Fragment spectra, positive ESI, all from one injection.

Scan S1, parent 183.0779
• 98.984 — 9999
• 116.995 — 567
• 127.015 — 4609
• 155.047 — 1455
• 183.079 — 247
C6H15O4P, seen as [M+H]+; assigned to Triethyl phosphate, CCOP(=O)(OCC)OCC. Likely class: Organic phosphoric acids and derivatives. Estimated probability 0.98. Elutes at 7.6 min.
Structure candidates for C6H15O4P [M+H]+, most likely first: Triethyl phosphate, CCOP(=O)(OCC)OCC (0.98); something else (0.02)
Peak formulas, by exact mass: 98.984: H4O4P+ (C6H12 lost); 127.015: C2H8O4P+ (C4H8 lost); 155.047: C4H12O4P+ (C2H4 lost); 183.079: C6H16O4P+ precursor

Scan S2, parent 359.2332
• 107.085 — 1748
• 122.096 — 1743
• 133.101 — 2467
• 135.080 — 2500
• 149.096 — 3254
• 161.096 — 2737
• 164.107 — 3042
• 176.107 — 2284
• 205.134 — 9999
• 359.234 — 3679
The ion is C21H31N2O3+. Estimated probability 0.93. Elutes at 7.3 min.
Peak formulas, by exact mass: 107.085: C8H11+; 122.096: C8H12N+; 133.101: C10H13+; 135.080: C9H11O+; 149.096: C10H13O+; 161.096: C11H13O+; 164.107: C10H14NO+; 176.107: C11H14NO+; 205.134: C12H17N2O+; 359.234: C21H31N2O3+ precursor

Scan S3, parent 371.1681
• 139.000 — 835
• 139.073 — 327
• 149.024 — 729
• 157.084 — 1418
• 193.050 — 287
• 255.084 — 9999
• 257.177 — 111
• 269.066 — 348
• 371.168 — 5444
Ion C16H28NaO8+, likely [M+Na]+ of C16H28O8; structure open. Estimated probability 0.97. Elutes at 8.6 min.
Structure candidates for C16H28O8 [M+Na]+, most likely first: CCC(CO)(CO)COC(=O)C=CC(=O)OCC(CC)(CO)CO (in silico) (0.09); bis(2,6-dihydroxyhexyl) but-2-enedioate, O=C(C=CC(=O)OCC(O)CCCCO)OCC(O)CCCCO (0.08); bis(1,3-dimethoxy-2-methylpropan-2-yl) (Z)-but-2-enedioate, COCC(C)(COC)OC(=O)C=CC(=O)OC(C)(COC)COC (0.03); something else (0.80)
Peak formulas, by exact mass: 139.000: C4H4NaO4+; 149.024: C8H5O3+; 157.084: C6H14NaO3+; 255.084: C10H16NaO6+; 371.168: C16H28NaO8+ precursor

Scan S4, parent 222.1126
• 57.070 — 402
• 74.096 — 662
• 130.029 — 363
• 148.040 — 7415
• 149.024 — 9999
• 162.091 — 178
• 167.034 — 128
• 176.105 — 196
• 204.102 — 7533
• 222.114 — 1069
Ion C12H16NO3+, likely [M+H]+ of C12H15NO3; structure open. Likely class: Benzene and substituted derivatives. Estimated probability 1.00. Elutes at 7.1 min.
Structure candidates for C12H15NO3 [M+H]+, most likely first: 2-(butylcarbamoyl)benzoic acid, CCCCNC(=O)c1ccccc1C(=O)O (0.12); 2-(2-methylpropylcarbamoyl)benzoic acid, CC(C)CNC(=O)c1ccccc1C(=O)O (0.09); something else (0.79)
Peak formulas, by exact mass: 57.070: C4H9+; 74.096: C4H12N+; 148.040: C8H6NO2+ (C4H10O lost); 149.024: C8H5O3+ (C4H11N lost); 204.102: C12H14NO2+ (H2O lost); 222.114: C12H16NO3+ precursor

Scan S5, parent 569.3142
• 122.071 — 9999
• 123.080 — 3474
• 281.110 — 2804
C24H50O13, seen as [M+Na]+; assigned to dodecaethylene glycol, OCCOCCOCCOCCOCCOCCOCCOCCOCCOCCOCCOCCO. Likely class: Organooxygen compounds. This ion alone may not settle the call. Estimated probability 0.90. Elutes at 6.8 min.
Peak formulas, by exact mass: 123.080: C8H11O+

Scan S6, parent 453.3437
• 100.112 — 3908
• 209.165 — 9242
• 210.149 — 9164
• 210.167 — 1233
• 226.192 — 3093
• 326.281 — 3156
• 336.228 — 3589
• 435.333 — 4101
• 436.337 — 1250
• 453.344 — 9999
The ion is C24H45N4O4+. Likely class: Lactams. Estimated probability 1.00. Elutes at 6.9 min.
Peak formulas, by exact mass: 100.112: C6H14N+; 209.165: C12H21N2O+; 210.149: C12H20NO2+; 226.192: C12H24N3O+; 326.281: C18H36N3O2+; 336.228: C18H30N3O3+; 435.333: C24H43N4O3+ (H2O lost); 453.344: C24H45N4O4+ precursor

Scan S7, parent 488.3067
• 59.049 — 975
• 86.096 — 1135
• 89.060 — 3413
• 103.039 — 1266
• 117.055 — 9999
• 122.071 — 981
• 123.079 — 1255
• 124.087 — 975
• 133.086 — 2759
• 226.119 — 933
Ion C21H46NO11+, likely [M+NH4]+ of C21H42O11; structure open. Likely class: Carboxylic acids and derivatives. Estimated probability 0.95. Elutes at 6.9 min.
Structure candidates for C21H42O11 [M+NH4]+, most likely first: CCOCCOCCOCCOCCOCCOCCOCCOCCOCC(=O)OC (0.37); CCOC(=O)CCOCCOCCOCCOCCOCCOCCOCCOCCO (0.25); something else (0.38)
Peak formulas, by exact mass: 59.049: C3H7O+; 89.060: C4H9O2+; 103.039: C4H7O3+; 117.055: C5H9O3+; 133.086: C6H13O3+

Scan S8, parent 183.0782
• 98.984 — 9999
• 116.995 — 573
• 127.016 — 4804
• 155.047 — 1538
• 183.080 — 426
C6H15O4P, seen as [M+H]+; assigned to Triethyl phosphate, CCOP(=O)(OCC)OCC. Likely class: Organic phosphoric acids and derivatives. Estimated probability 0.98. Elutes at 7.3 min.
Structure candidates for C6H15O4P [M+H]+, most likely first: Triethyl phosphate, CCOP(=O)(OCC)OCC (0.98); something else (0.02)
Peak formulas, by exact mass: 98.984: H4O4P+ (C6H12 lost); 127.016: C2H8O4P+ (C4H8 lost); 155.047: C4H12O4P+ (C2H4 lost); 183.080: C6H16O4P+ precursor

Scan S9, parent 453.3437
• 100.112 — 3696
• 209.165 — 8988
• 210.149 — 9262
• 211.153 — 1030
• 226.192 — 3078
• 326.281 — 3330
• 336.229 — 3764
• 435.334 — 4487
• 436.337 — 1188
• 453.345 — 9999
The ion is C24H45N4O4+. Likely class: Lactams. Estimated probability 1.00. Elutes at 7.2 min.
Peak formulas, by exact mass: 100.112: C6H14N+; 209.165: C12H21N2O+; 210.149: C12H20NO2+; 226.192: C12H24N3O+; 326.281: C18H36N3O2+; 336.229: C18H30N3O3+; 435.334: C24H43N4O3+ (H2O lost); 453.345: C24H45N4O4+ precursor

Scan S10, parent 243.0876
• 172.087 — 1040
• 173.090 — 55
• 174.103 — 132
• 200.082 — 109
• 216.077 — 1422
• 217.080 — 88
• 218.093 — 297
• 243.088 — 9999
[M+H]+ of lumichrome (C12H10N4O2); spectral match. Cc1cc2nc3[nH]c(=O)[nH]c(=O)c3nc2cc1C Regioisomers cannot be ruled out by MS2. Belongs to Organoheterocyclic compounds > Pteridines and derivatives. Elutes at 7.5 min.
Peak formulas, by exact mass: 172.087: C10H10N3+ (C2HNO2 lost); 200.082: C11H10N3O+ (HNCO lost); 216.077: C11H10N3O2+ (HCN lost); 243.088: C12H11N4O2+ precursor

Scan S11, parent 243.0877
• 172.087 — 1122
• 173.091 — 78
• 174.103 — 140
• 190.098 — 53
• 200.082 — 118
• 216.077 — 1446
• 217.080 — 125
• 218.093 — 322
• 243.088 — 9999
[M+H]+, C12H10N4O2, Cc1cc2nc3[nH]c(=O)[nH]c(=O)c3nc2cc1C, lumichrome [level 2]. (Organoheterocyclic compounds > Pteridines and derivatives). Elutes at 7.7 min.
Peak formulas, by exact mass: 172.087: C10H10N3+ (C2HNO2 lost); 200.082: C11H10N3O+ (HNCO lost); 216.077: C11H10N3O2+ (HCN lost); 243.088: C12H11N4O2+ precursor

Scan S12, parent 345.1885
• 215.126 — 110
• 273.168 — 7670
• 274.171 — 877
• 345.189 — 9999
Ion C15H30NaO7+, likely [M+Na]+ of C15H30O7; structure open. Estimated probability 0.98. Elutes at 8.5 min.
Structure candidates for C15H30O7 [M+Na]+, most likely first: CC(O)COC(C)COC(C)COC(C)COCCC(=O)O (0.22); CC(O)COC(C)COC(C)COC(C)COC(C)C(=O)O (in silico) (0.12); CCCCOCCOCCOCCOCCOCCC(=O)O (0.07); something else (0.59)
Peak formulas, by exact mass: 273.168: C12H26NaO5+ (C3H4O2 lost); 345.189: C15H30NaO7+ precursor

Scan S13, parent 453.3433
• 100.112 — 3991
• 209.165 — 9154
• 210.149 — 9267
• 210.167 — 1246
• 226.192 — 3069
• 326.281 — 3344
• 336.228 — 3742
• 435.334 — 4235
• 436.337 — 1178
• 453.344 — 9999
The ion is C24H45N4O4+. Likely class: Lactams. Estimated probability 1.00. Elutes at 6.9 min.
Peak formulas, by exact mass: 100.112: C6H14N+; 209.165: C12H21N2O+; 210.149: C12H20NO2+; 226.192: C12H24N3O+; 326.281: C18H36N3O2+; 336.228: C18H30N3O3+; 435.334: C24H43N4O3+ (H2O lost); 453.344: C24H45N4O4+ precursor

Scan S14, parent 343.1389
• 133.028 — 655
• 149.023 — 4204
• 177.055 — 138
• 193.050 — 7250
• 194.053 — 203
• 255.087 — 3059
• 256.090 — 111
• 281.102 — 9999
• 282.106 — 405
Ion C16H23O8+, likely [M+H]+ of C16H22O8; structure open. Likely class: Benzene and substituted derivatives. Estimated probability 1.00. Elutes at 8.0 min.
Structure candidates for C16H22O8 [M+H]+, most likely first: bis[2-(2-hydroxyethoxy)ethyl] benzene-1,3-dicarboxylate, O=C(OCCOCCO)c1cccc(C(=O)OCCOCCO)c1 (0.11); bis[2-(2-hydroxyethoxy)ethyl] benzene-1,4-dicarboxylate, O=C(OCCOCCO)c1ccc(C(=O)OCCOCCO)cc1 (0.10); something else (0.79)
Peak formulas, by exact mass: 133.028: C8H5O2+; 149.023: C8H5O3+; 193.050: C10H9O4+; 255.087: C12H15O6+ (C4H8O2 lost); 281.102: C14H17O6+ (C2H6O2 lost)

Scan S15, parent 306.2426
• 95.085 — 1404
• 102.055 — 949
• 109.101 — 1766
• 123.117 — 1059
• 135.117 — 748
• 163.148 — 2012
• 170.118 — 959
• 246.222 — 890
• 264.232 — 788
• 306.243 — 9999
The ion is C19H32NO2+. Estimated probability 0.99. Elutes at 8.7 min.
Peak formulas, by exact mass: 95.085: C7H11+; 102.055: C4H8NO2+; 109.101: C8H13+; 123.117: C9H15+; 135.117: C10H15+; 163.148: C12H19+; 170.118: C9H16NO2+; 246.222: C17H28N+ (C2H4O2 lost); 264.232: C17H30NO+ (C2H2O lost); 306.243: C19H32NO2+ precursor

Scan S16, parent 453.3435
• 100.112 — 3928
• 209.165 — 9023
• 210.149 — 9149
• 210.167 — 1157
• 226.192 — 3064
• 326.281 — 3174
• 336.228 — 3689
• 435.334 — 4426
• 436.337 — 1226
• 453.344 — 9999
The ion is C24H45N4O4+. Likely class: Lactams. Estimated probability 1.00. Elutes at 7.0 min.
Peak formulas, by exact mass: 100.112: C6H14N+; 209.165: C12H21N2O+; 210.149: C12H20NO2+; 226.192: C12H24N3O+; 326.281: C18H36N3O2+; 336.228: C18H30N3O3+; 435.334: C24H43N4O3+ (H2O lost); 453.344: C24H45N4O4+ precursor

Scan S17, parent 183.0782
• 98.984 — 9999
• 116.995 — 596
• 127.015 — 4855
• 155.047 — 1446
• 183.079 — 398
C6H15O4P, seen as [M+H]+; assigned to Triethyl phosphate, CCOP(=O)(OCC)OCC. Likely class: Organic phosphoric acids and derivatives. Estimated probability 0.98. Elutes at 7.2 min.
Structure candidates for C6H15O4P [M+H]+, most likely first: Triethyl phosphate, CCOP(=O)(OCC)OCC (0.98); something else (0.02)
Peak formulas, by exact mass: 98.984: H4O4P+ (C6H12 lost); 127.015: C2H8O4P+ (C4H8 lost); 155.047: C4H12O4P+ (C2H4 lost); 183.079: C6H16O4P+ precursor

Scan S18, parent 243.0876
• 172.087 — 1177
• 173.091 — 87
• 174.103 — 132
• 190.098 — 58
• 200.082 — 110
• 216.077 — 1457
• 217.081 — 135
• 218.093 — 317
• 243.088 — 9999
Neutral formula C12H10N4O2 ([M+H]+); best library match lumichrome, SMILES Cc1cc2nc3[nH]c(=O)[nH]c(=O)c3nc2cc1C. Isomers are not excluded. Compound class: Organoheterocyclic compounds / Pteridines and derivatives. Elutes at 7.7 min.
Peak formulas, by exact mass: 172.087: C10H10N3+ (C2HNO2 lost); 200.082: C11H10N3O+ (HNCO lost); 216.077: C11H10N3O2+ (HCN lost); 243.088: C12H11N4O2+ precursor

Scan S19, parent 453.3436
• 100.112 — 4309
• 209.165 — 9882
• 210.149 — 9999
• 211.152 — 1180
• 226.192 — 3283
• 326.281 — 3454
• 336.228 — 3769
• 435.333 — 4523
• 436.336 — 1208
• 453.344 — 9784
The ion is C24H45N4O4+. Likely class: Lactams. Estimated probability 1.00. Elutes at 7.1 min.
Peak formulas, by exact mass: 100.112: C6H14N+; 209.165: C12H21N2O+; 210.149: C12H20NO2+; 226.192: C12H24N3O+; 326.281: C18H36N3O2+; 336.228: C18H30N3O3+; 435.333: C24H43N4O3+ (H2O lost); 453.344: C24H45N4O4+ precursor

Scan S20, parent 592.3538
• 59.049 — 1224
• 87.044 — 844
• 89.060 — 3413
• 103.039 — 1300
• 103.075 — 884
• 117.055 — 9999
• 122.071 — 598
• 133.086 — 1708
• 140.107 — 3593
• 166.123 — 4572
The ion is C25H54NO14+. Likely class: Carboxylic acids and derivatives. Estimated probability 0.99. Elutes at 8.1 min.
Peak formulas, by exact mass: 59.049: C3H7O+; 87.044: C4H7O2+; 89.060: C4H9O2+; 103.039: C4H7O3+; 103.075: C5H11O2+; 117.055: C5H9O3+; 133.086: C6H13O3+; 166.123: C10H16NO+

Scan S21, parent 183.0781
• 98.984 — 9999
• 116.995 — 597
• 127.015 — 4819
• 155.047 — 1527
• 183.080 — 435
C6H15O4P, seen as [M+H]+; assigned to Triethyl phosphate, CCOP(=O)(OCC)OCC. Likely class: Organic phosphoric acids and derivatives. Estimated probability 0.98. Elutes at 7.5 min.
Structure candidates for C6H15O4P [M+H]+, most likely first: Triethyl phosphate, CCOP(=O)(OCC)OCC (0.98); something else (0.02)
Peak formulas, by exact mass: 98.984: H4O4P+ (C6H12 lost); 127.015: C2H8O4P+ (C4H8 lost); 155.047: C4H12O4P+ (C2H4 lost); 183.080: C6H16O4P+ precursor

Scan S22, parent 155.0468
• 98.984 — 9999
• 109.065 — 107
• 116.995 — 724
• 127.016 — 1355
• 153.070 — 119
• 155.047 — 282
The ion is C4H12O4P+. Likely class: Organic phosphoric acids and derivatives. Possibly formed in the source. Estimated probability 1.00. Elutes at 7.4 min.
Peak formulas, by exact mass: 98.984: H4O4P+ (C4H8 lost); 127.016: C2H8O4P+ (C2H4 lost); 155.047: C4H12O4P+ precursor

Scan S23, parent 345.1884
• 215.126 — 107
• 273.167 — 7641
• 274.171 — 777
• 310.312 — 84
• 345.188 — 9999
Ion C15H30NaO7+, likely [M+Na]+ of C15H30O7; structure open. Estimated probability 0.98. Elutes at 8.7 min.
Structure candidates for C15H30O7 [M+Na]+, most likely first: CC(O)COC(C)COC(C)COC(C)COCCC(=O)O (0.22); CC(O)COC(C)COC(C)COC(C)COC(C)C(=O)O (in silico) (0.12); CCCCOCCOCCOCCOCCOCCC(=O)O (0.07); something else (0.59)
Peak formulas, by exact mass: 273.167: C12H26NaO5+ (C3H4O2 lost); 345.188: C15H30NaO7+ precursor

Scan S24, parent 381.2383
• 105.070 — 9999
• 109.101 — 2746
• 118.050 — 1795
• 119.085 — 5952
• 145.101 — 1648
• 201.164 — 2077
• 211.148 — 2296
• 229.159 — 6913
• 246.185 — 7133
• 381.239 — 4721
Level 4: C20H33N2O5+. Elutes at 8.0 min.
Peak formulas, by exact mass: 105.070: C8H9+; 109.101: C8H13+; 118.050: C4H8NO3+; 119.085: C9H11+; 145.101: C11H13+; 201.164: C15H21+; 229.159: C16H21O+; 246.185: C16H24NO+; 381.239: C20H33N2O5+ precursor

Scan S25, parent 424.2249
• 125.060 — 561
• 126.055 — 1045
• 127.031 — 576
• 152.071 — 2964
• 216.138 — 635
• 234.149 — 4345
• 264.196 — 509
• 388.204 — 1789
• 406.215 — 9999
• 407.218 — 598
Ion C23H35ClNO4+, likely [M+H]+ of C23H34ClNO4; structure open. Estimated probability 0.90. Elutes at 8.7 min.
Peak formulas, by exact mass: 125.060: C7H9O2+; 126.055: C6H8NO2+; 127.031: C7H8Cl+; 152.071: C8H10NO2+; 216.138: C14H18NO+; 234.149: C14H20NO2+; 264.196: C16H26NO2+; 388.204: C23H31ClNO2+ (2 H2O lost); 406.215: C23H33ClNO3+ (H2O lost)

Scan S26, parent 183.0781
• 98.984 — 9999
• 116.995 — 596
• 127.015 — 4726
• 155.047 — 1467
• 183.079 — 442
C6H15O4P, seen as [M+H]+; assigned to Triethyl phosphate, CCOP(=O)(OCC)OCC. Likely class: Organic phosphoric acids and derivatives. Estimated probability 0.98. Elutes at 7.6 min.
Structure candidates for C6H15O4P [M+H]+, most likely first: Triethyl phosphate, CCOP(=O)(OCC)OCC (0.98); something else (0.02)
Peak formulas, by exact mass: 98.984: H4O4P+ (C6H12 lost); 127.015: C2H8O4P+ (C4H8 lost); 155.047: C4H12O4P+ (C2H4 lost); 183.079: C6H16O4P+ precursor

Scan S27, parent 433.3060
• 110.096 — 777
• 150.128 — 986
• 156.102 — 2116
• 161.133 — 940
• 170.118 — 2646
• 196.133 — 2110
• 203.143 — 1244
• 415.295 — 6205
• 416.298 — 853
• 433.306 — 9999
The ion is C25H41N2O4+. Estimated probability 0.99. Elutes at 7.7 min.
Peak formulas, by exact mass: 110.096: C7H12N+; 150.128: C10H16N+; 156.102: C8H14NO2+; 161.133: C12H17+; 170.118: C9H16NO2+; 196.133: C11H18NO2+; 203.143: C14H19O+; 415.295: C25H39N2O3+ (H2O lost); 433.306: C25H41N2O4+ precursor

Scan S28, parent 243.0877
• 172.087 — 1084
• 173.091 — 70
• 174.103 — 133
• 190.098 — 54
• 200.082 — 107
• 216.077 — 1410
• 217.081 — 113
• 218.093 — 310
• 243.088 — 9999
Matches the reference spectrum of lumichrome. Formula C12H10N4O2, ion [M+H]+, structure Cc1cc2nc3[nH]c(=O)[nH]c(=O)c3nc2cc1C. Class: Organoheterocyclic compounds > Pteridines and derivatives. Elutes at 7.4 min.
Peak formulas, by exact mass: 172.087: C10H10N3+ (C2HNO2 lost); 200.082: C11H10N3O+ (HNCO lost); 216.077: C11H10N3O2+ (HCN lost); 243.088: C12H11N4O2+ precursor

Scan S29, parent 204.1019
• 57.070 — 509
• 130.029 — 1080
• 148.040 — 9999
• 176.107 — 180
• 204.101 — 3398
The ion is C12H14NO2+. Estimated probability 1.00. Elutes at 7.1 min.
Structure candidates for C12H13NO2 [M+H]+, most likely first: 2-Butyl-1H-isoindole-1,3(2H)-dione, CCCCN1C(=O)c2ccccc2C1=O (0.22); 2-(2-methylpropyl)isoindole-1,3-dione, CC(C)CN1C(=O)c2ccccc2C1=O (0.11); something else (0.67)
Peak formulas, by exact mass: 57.070: C4H9+; 148.040: C8H6NO2+ (C4H8 lost); 204.101: C12H14NO2+ precursor

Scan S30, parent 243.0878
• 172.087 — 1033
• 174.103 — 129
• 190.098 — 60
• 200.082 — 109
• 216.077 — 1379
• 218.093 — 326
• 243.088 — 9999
C12H10N4O2, seen as [M+H]+; assigned to lumichrome, Cc1cc2nc3[nH]c(=O)[nH]c(=O)c3nc2cc1C. Likely class: Pteridines and derivatives. Estimated probability 0.94. Elutes at 7.4 min.
Structure candidates for C12H10N4O2 [M+H]+, most likely first: lumichrome, Cc1cc2nc3[nH]c(=O)[nH]c(=O)c3nc2cc1C (0.94); something else (0.06)
Peak formulas, by exact mass: 172.087: C10H10N3+ (C2HNO2 lost); 200.082: C11H10N3O+ (HNCO lost); 216.077: C11H10N3O2+ (HCN lost); 243.088: C12H11N4O2+ precursor

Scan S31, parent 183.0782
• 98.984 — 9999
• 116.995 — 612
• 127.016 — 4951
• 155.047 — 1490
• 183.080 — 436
C6H15O4P, seen as [M+H]+; assigned to Triethyl phosphate, CCOP(=O)(OCC)OCC. Likely class: Organic phosphoric acids and derivatives. Estimated probability 0.98. Elutes at 7.2 min.
Structure candidates for C6H15O4P [M+H]+, most likely first: Triethyl phosphate, CCOP(=O)(OCC)OCC (0.98); something else (0.02)
Peak formulas, by exact mass: 98.984: H4O4P+ (C6H12 lost); 127.016: C2H8O4P+ (C4H8 lost); 155.047: C4H12O4P+ (C2H4 lost); 183.080: C6H16O4P+ precursor

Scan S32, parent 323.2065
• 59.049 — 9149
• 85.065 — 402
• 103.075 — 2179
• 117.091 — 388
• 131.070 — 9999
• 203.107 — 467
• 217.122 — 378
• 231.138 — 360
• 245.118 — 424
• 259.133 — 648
Ion C15H31O7+, likely [M+H]+ of C15H30O7; structure open. Likely class: Organooxygen compounds. Estimated probability 0.96. Elutes at 8.5 min.
Structure candidates for C15H30O7 [M+H]+, most likely first: CC(O)COC(C)COC(C)COC(C)COC(C)C(=O)O (in silico) (0.16); CC(O)COC(C)COC(C)COC(C)COCCC(=O)O (0.03); something else (0.81)
Peak formulas, by exact mass: 59.049: C3H7O+; 85.065: C5H9O+; 103.075: C5H11O2+; 131.070: C6H11O3+

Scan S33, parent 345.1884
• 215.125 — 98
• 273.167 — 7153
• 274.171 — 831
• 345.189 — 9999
Ion C15H30NaO7+, likely [M+Na]+ of C15H30O7; structure open. Estimated probability 0.98. Elutes at 8.5 min.
Structure candidates for C15H30O7 [M+Na]+, most likely first: CC(O)COC(C)COC(C)COC(C)COCCC(=O)O (0.22); CC(O)COC(C)COC(C)COC(C)COC(C)C(=O)O (in silico) (0.12); CCCCOCCOCCOCCOCCOCCC(=O)O (0.07); something else (0.59)
Peak formulas, by exact mass: 273.167: C12H26NaO5+ (C3H4O2 lost); 345.189: C15H30NaO7+ precursor

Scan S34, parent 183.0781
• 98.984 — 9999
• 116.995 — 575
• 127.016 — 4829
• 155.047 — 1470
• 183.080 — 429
C6H15O4P, seen as [M+H]+; assigned to Triethyl phosphate, CCOP(=O)(OCC)OCC. Likely class: Organic phosphoric acids and derivatives. Estimated probability 0.98. Elutes at 7.5 min.
Structure candidates for C6H15O4P [M+H]+, most likely first: Triethyl phosphate, CCOP(=O)(OCC)OCC (0.98); something else (0.02)
Peak formulas, by exact mass: 98.984: H4O4P+ (C6H12 lost); 127.016: C2H8O4P+ (C4H8 lost); 155.047: C4H12O4P+ (C2H4 lost); 183.080: C6H16O4P+ precursor

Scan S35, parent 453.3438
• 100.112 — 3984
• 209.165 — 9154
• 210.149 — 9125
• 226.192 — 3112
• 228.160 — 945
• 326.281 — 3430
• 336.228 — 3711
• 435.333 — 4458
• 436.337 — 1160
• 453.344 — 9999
The ion is C24H45N4O4+. Likely class: Lactams. Estimated probability 1.00. Elutes at 7.2 min.
Peak formulas, by exact mass: 100.112: C6H14N+; 209.165: C12H21N2O+; 210.149: C12H20NO2+; 226.192: C12H24N3O+; 228.160: C12H22NO3+; 326.281: C18H36N3O2+; 336.228: C18H30N3O3+; 435.333: C24H43N4O3+ (H2O lost); 453.344: C24H45N4O4+ precursor

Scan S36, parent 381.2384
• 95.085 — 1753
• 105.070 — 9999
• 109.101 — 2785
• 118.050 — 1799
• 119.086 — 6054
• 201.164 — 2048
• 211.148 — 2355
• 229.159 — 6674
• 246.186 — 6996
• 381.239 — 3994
C20H33N2O5+ fits the precursor and fragments; [M+H]+ of C20H32N2O5. Structure not assigned. Elutes at 8.0 min.
Peak formulas, by exact mass: 95.085: C7H11+; 105.070: C8H9+; 109.101: C8H13+; 118.050: C4H8NO3+; 119.086: C9H11+; 201.164: C15H21+; 229.159: C16H21O+; 246.186: C16H24NO+; 381.239: C20H33N2O5+ precursor

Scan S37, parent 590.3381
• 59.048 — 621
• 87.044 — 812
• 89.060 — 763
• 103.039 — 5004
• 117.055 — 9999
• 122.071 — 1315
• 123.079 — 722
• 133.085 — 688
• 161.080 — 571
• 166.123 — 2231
The ion is C25H52NO14+. Likely class: Carboxylic acids and derivatives. Estimated probability 1.00. Elutes at 7.9 min.
Peak formulas, by exact mass: 59.048: C3H7O+; 87.044: C4H7O2+; 89.060: C4H9O2+; 103.039: C4H7O3+; 117.055: C5H9O3+; 133.085: C6H13O3+; 166.123: C10H16NO+

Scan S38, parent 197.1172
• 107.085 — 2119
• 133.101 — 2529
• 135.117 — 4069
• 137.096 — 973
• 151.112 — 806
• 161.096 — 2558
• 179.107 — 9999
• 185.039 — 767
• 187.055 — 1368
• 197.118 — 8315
Level 3: C11H16O3 | [M+H]+ | Loliolide or isomer | CC1(C)CC(O)CC2(C)OC(=O)C=C12. Belongs to Organoheterocyclic compounds > Benzofurans. Elutes at 7.3 min.
Peak formulas, by exact mass: 107.085: C8H11+ (C3H6O3 lost); 133.101: C10H13+ (CH2O2 + H2O lost); 135.117: C10H15+ (CH2O3 lost); 137.096: C9H13O+ (C2H4O2 lost); 151.112: C10H15O+ (CH2O2 lost); 161.096: C11H13O+ (2 H2O lost); 179.107: C11H15O2+ (H2O lost); 197.118: C11H17O3+ precursor

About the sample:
Source given for the study: environmental samples
Instrument: Q Exactive
Study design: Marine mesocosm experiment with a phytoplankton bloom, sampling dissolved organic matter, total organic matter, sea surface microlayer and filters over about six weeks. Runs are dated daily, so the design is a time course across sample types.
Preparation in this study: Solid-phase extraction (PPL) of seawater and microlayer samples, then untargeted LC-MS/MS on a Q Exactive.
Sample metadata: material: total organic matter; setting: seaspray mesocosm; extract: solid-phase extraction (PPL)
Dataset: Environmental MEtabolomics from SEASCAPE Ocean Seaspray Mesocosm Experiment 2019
